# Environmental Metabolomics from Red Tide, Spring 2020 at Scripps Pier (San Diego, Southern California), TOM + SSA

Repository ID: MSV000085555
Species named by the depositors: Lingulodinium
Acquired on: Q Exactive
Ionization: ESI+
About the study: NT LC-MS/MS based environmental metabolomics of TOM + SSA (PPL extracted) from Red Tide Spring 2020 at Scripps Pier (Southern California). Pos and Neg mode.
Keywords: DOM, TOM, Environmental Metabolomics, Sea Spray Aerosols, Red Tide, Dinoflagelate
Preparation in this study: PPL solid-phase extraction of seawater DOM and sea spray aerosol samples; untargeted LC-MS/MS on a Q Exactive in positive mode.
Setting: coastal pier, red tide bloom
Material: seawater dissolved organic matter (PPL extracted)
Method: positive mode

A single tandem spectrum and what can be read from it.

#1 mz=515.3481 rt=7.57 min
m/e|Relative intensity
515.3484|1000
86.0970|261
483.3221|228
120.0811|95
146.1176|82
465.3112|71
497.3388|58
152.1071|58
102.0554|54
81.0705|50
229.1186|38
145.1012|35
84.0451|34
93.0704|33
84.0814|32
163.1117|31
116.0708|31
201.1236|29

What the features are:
1 (515.3481): Ion formula C30H47N2O5+; adduct and structure open. Confidence 0.91.
Assigned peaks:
  81.0705 C6H9+
  84.0451 C4H6NO+
  84.0814 C5H10N+
  86.0970 C5H12N+
  93.0704 C7H9+
  102.0554 C4H8NO2+
  116.0708 C5H10NO2+
  145.1012 C11H13+
  146.1176 C7H16NO2+
  152.1071 C9H14NO+
  163.1117 C11H15O+
  201.1236 C9H17N2O3+
  229.1186 C10H17N2O4+
  465.3112 C29H41N2O3+
  483.3221 C29H43N2O4+
  497.3388 C30H45N2O4+
  515.3484 C30H47N2O5+ precursor
